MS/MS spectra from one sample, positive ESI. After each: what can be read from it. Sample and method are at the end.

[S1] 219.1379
strong [25-100%]: 95.0860 [C7H11+], 123.0443 [C7H7O2+], 123.0806, 173.1324 [C13H17+], 177.1273 [C12H17O+], 219.1380 [C14H19O2+ (precursor)] | medium [5-25%]: 97.0652 [C6H9O+], 119.0857 [C9H11+], 121.1013, 131.0856 [C10H11+], 137.0961 [C9H13O+], 145.1011 [C11H13+], 149.0597 [C9H9O2+], 149.0960 [C10H13O+], 159.1167 [C12H15+], 191.1429 [C13H19O+], 201.1273 [C14H17O+] | weak [0-5%]: 105.0702 [C8H9+]
Assignment: The ion is C14H19O2+. (p = 1.00). Retention 580 s.

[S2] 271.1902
strong [25-100%]: 119.0857 [C9H11+], 175.1481 [C13H19+], 193.1586 [C13H21O+], 203.1429 [C14H19O+], 221.1534 [C14H21O2+], 257.1744 [C14H25O4+] | medium [5-25%]: 81.0704 [C6H9+], 95.0859 [C7H11+], 107.0858 [C8H11+], 109.1014 [C8H13+], 121.1013, 123.0806, 133.1012, 135.1168 [C10H15+], 137.0961 [C9H13O+], 151.1480 [C11H19+], 185.1324 [C14H17+], 239.1638 [C14H23O3+]
Assignment: The ion is C15H27O4+. (p = 1.00). Retention 580 s.

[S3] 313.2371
strong [25-100%]: 81.0705 [C6H9+], 83.0861 [C6H11+], 95.0860 [C7H11+], 107.0859 [C8H11+], 109.1015 [C8H13+], 121.1013, 123.1170 [C9H15+] | medium [5-25%]: 93.0704 [C7H9+], 119.0857 [C9H11+], 123.0806, 125.0962 [C8H13O+], 133.1012, 135.1169 [C10H15+], 137.1325 [C10H17+], 149.1325 [C11H17+], 151.1481 [C11H19+], 231.2105 [C17H27+], 295.2259
Assignment: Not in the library, but it fragments like Nephrosteranic acid (CCCCCCCCCCCC1OC(=O)C(C)C1C(=O)O) offset by +14.0157 = +CH2. (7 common, 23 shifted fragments) That gives C18H32O4 ([M+H]+). The formula is firmer than the structure. Retention 581 s.

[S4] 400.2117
strong [25-100%]: 91.0547 [C7H7+], 131.0856 [C10H11+], 382.2012 [C23H28NO4+] | medium [5-25%]: 95.0860 [C7H11+], 105.0703 [C8H9+], 107.0859 [C8H11+], 109.0651 [C7H9O+], 109.1015 [C8H13+], 121.1014, 123.0806, 133.0649 [C9H9O+], 135.0805 [C9H11O+], 149.0961 [C10H13O+], 155.0857 [C12H11+], 159.0803 [C11H11O+], 177.0910 [C11H13O2+], 206.1175 [C12H16NO2+], 400.2144 [C23H30NO5+ (precursor)]
Assignment: The ion is C23H30NO5+. (p = 0.99). Retention 581 s.

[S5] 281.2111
strong [25-100%]: 81.0705 [C6H9+], 93.0704 [C7H9+], 95.0860 [C7H11+], 107.0859 [C8H11+], 109.1015 [C8H13+], 119.0857 [C9H11+], 121.1014, 123.0806, 123.1170 [C9H15+], 133.1012, 135.1169 [C10H15+], 137.0961 [C9H13O+], 147.1168 [C11H15+], 149.1324 [C11H17+], 151.1118 [C10H15O+], 249.1484, 263.2006 [C17H27O2+], 281.2112 [C17H29O3+ (precursor)]
Assignment: The ion is C17H29O3+. (p = 0.99). Retention 582 s.

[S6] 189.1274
strong [25-100%]: 156.0932 [C12H12+•], 171.1166 [C13H15+], 189.1272 [C13H17O+ (precursor)] | medium [5-25%]: 119.0857 [C9H11+], 133.1012, 145.1011 [C11H13+], 147.0803 [C10H11O+], 147.1167 [C11H15+], 159.1167 [C12H15+], 174.1038 | weak [0-5%]: 105.0702 [C8H9+], 131.0855, 143.0855 [C11H11+], 161.0959, 161.1323 [C12H17+]
Assignment: The ion is C13H17O+. (p = 1.00). Retention 582 s.

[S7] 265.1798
strong [25-100%]: 95.0860 [C7H11+], 107.0859 [C8H11+], 109.1015 [C8H13+], 121.1014, 123.0806, 149.0597 [C9H9O2+], 173.1324 [C13H17+], 187.1481 [C14H19+], 205.1223 [C13H17O2+], 233.1172, 233.1530, 265.1799 [C16H25O3+ (precursor)] | medium [5-25%]: 81.0704 [C6H9+], 111.0807 [C7H11O+], 119.0857 [C9H11+], 123.1170 [C9H15+], 133.1012, 149.0960 [C10H13O+]
Assignment: The ion is C16H25O3+. (p = 0.97). Retention 583 s.

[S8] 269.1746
strong [25-100%]: 195.1377 [C12H19O2+] | medium [5-25%]: 95.0859 [C7H11+], 107.0858 [C8H11+], 109.1014 [C8H13+], 125.0961 [C8H13O+], 135.0804 [C9H11O+], 137.0960 [C9H13O+], 139.0752 [C8H11O2+], 149.1323 [C11H17+], 151.1479 [C11H19+], 167.1428 [C11H19O+], 175.1479 [C13H19+], 191.1429 [C13H19O+], 193.1586 [C13H21O+], 237.1481 [C14H21O3+], 269.1744 [C15H25O4+ (precursor)] | weak [0-5%]: 111.0806 [C7H11O+], 153.0908
Assignment: Ion C15H25O4+, likely [M+H]+ of C15H24O4; structure open. (p = 0.91). Retention 583 s.

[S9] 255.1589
strong [25-100%]: 83.0497 [C5H7O+], 95.0860 [C7H11+], 107.0858 [C8H11+], 109.1015 [C8H13+], 115.0756 [C6H11O2+], 121.1013, 133.1012, 149.1325 [C11H17+], 159.1168 [C12H15+], 177.1274 [C12H17O+], 195.1379 [C12H19O2+], 237.1482 [C14H21O3+] | medium [5-25%]: 93.0704 [C7H9+], 123.0806, 135.1169 [C10H15+], 163.1117 [C11H15O+], 197.1170 [C11H17O3+], 205.1222 [C13H17O2+]
Assignment: The ion is C14H23O4+. (p = 0.99). Retention 583 s.

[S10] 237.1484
strong [25-100%]: 81.0705 [C6H9+], 93.0704 [C7H9+], 95.0860 [C7H11+], 107.0859 [C8H11+], 109.1015 [C8H13+], 119.0857 [C9H11+], 121.0650 [C8H9O+], 121.1014, 123.0806, 133.1013, 135.0805 [C9H11O+], 159.1168 [C12H15+], 163.0389, 177.1274 [C12H17O+], 205.1224 [C13H17O2+], 237.1478 [C14H21O3+ (precursor)] | medium [5-25%]: 115.0757 [C6H11O2+], 131.0856 [C10H11+]
Assignment: The ion is C14H21O3+. (p = 1.00) Co-elutes with S9, which gives this ion as a fragment: possibly formed in the source. Retention 584 s.

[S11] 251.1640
strong [25-100%]: 173.1324 [C13H17+], 191.1429 [C13H19O+], 219.1378 [C14H19O2+], 251.1633 [C15H23O3+ (precursor)] | medium [5-25%]: 93.0704 [C7H9+], 95.0860 [C7H11+], 107.0858 [C8H11+], 109.1014 [C8H13+], 119.0857 [C9H11+], 121.1013, 123.0806, 131.0856 [C10H11+], 133.1011, 135.1168 [C10H15+], 145.1011 [C11H13+], 195.1015 [C11H15O3+] | weak [0-5%]: 163.1116 [C11H15O+], 191.1068 [C12H15O2+]
Assignment: The ion is C15H23O3+. (p = 1.00). Retention 585 s.

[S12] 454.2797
strong [25-100%]: 163.1118 [C11H15O+], 181.1223 [C11H17O2+] | medium [5-25%]: 81.0705 [C6H9+], 109.0652 [C7H9O+], 121.1014, 123.0807, 125.0599 [C7H9O2+], 387.2172 [C23H31O5+] | weak [0-5%]: 95.0496, 95.0860, 97.0653, 107.0859, 127.0755, 137.0598, 145.1012, 169.0862 [C9H13O3+], 217.0864, 217.1220
Assignment: Ion C24H40NO7+, likely [M+NH4]+ of C24H36O7; structure open. (p = 0.97). Retention 585 s.

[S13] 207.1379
strong [25-100%]: 85.0289 [C4H5O2+], 123.1170 [C9H15+] | medium [5-25%]: 81.0705 [C6H9+], 207.1378 [C13H19O2+ (precursor)] | weak [0-5%]: 147.1167
Assignment: The ion is C13H19O2+. (p = 1.00). Retention 585 s.

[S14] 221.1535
strong [25-100%]: 119.0858 [C9H11+], 133.1013, 139.0754 [C8H11O2+], 147.0804 [C10H11O+], 147.1168 [C11H15+], 153.0910 [C9H13O2+], 161.0961 [C11H13O+], 161.1324 [C12H17+], 163.1117 [C11H15O+], 189.1273 [C13H17O+], 221.1536 [C14H21O2+ (precursor)] | medium [5-25%]: 105.0703 [C8H9+], 109.1015 [C8H13+], 121.1014, 145.1012 [C11H13+], 171.1168 [C13H15+], 175.1482 [C13H19+], 203.1431 [C14H19O+]
Assignment: The ion is C14H21O2+. (p = 1.00). Retention 586 s.

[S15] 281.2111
strong [25-100%]: 81.0705 [C6H9+], 95.0860 [C7H11+], 107.0859 [C8H11+], 109.1015 [C8H13+], 119.0857 [C9H11+], 121.1014, 123.0807, 123.1170 [C9H15+], 133.1013, 135.1169 [C10H15+], 137.0962 [C9H13O+], 147.1168 [C11H15+], 149.0961 [C10H13O+], 149.1325 [C11H17+], 223.1328 [C13H19O3+], 249.1484, 263.2004 [C17H27O2+], 281.2111 [C17H29O3+ (precursor)]
Assignment: The ion is C17H29O3+. (p = 1.00). Retention 587 s.

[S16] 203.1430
strong [25-100%]: 203.1429 [C14H19O+ (precursor)] | medium [5-25%]: 79.0548 [C6H7+], 81.0704 [C6H9+], 83.0496 [C5H7O+], 121.1013, 147.0803 [C10H11O+], 161.0959 [C11H13O+], 185.1324 [C14H17+] | weak [0-5%]: 119.0856 [C9H11+], 133.1011, 135.0804 [C9H11O+], 145.1010 [C11H13+], 157.1010 [C12H13+], 170.1088 [C13H14+•], 174.1039, 175.1116 [C12H15O+], 175.1479 [C13H19+], 188.1194
Assignment: The ion is C14H19O+. (p = 1.00). Retention 587 s.

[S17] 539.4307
strong [25-100%]: 81.0704 [C6H9+], 83.0497 [C5H7O+], 93.0703 [C7H9+], 95.0860 [C7H11+], 107.0858 [C8H11+], 109.1015 [C8H13+], 119.0857 [C9H11+], 121.1013, 123.1170 [C9H15+], 127.0754 [C7H11O2+], 133.1012, 135.1168 [C10H15+], 147.1168 [C11H15+], 149.1324 [C11H17+], 161.1324 [C12H17+], 163.1480 [C12H19+], 175.1481 [C13H19+], 189.1637 [C14H21+]
Assignment: Formula C32H58O6 ([M+H]+), rings plus double bonds: 4. No structure assigned. Retention 588 s.

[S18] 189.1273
strong [25-100%]: 156.0933 [C12H12+•], 171.1167 [C13H15+], 189.1273 [C13H17O+ (precursor)] | medium [5-25%]: 119.0493 [C8H7O+], 145.1011 [C11H13+], 159.1167 [C12H15+] | weak [0-5%]: 105.0702, 119.0857 [C9H11+], 133.1012, 143.0855 [C11H11+], 147.0803 [C10H11O+], 147.1168 [C11H15+], 174.1038
Assignment: The ion is C13H17O+. (p = 1.00). Retention 588 s.

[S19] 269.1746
strong [25-100%]: 109.1015 [C8H13+], 195.1379 [C12H19O2+] | medium [5-25%]: 95.0860 [C7H11+], 107.0859 [C8H11+], 121.1014, 125.0962 [C8H13O+], 135.0805 [C9H11O+], 137.0961 [C9H13O+], 139.0754 [C8H11O2+], 149.1325 [C11H17+], 151.1481 [C11H19+], 167.1430 [C11H19O+], 175.1481 [C13H19+], 191.1431 [C13H19O+], 193.1587 [C13H21O+], 237.1485 [C14H21O3+], 251.2003, 269.1750 [C15H25O4+ (precursor)]
Assignment: The ion is C15H25O4+. (p = 1.00). Retention 588 s.

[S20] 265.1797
strong [25-100%]: 145.1012 [C11H13+], 187.1481 [C14H19+], 233.1535 [C15H21O2+], 265.1800 [C16H25O3+ (precursor)] | medium [5-25%]: 95.0860 [C7H11+], 107.0859 [C8H11+], 109.1015 [C8H13+], 119.0857 [C9H11+], 121.1014, 131.0856 [C10H11+], 133.1013, 147.1169 [C11H15+], 149.0597 [C9H9O2+], 159.1168 [C12H15+], 173.1325 [C13H17+], 191.1431 [C13H19O+], 205.1587 [C14H21O+], 215.1429 [C15H19O+]
Assignment: Ion C16H25O3+, likely [M+H]+ of C16H24O3; structure open. (p = 0.87). Retention 589 s.

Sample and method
Source given for the study: environmental samples
Instrument: Q Exactive
Sample: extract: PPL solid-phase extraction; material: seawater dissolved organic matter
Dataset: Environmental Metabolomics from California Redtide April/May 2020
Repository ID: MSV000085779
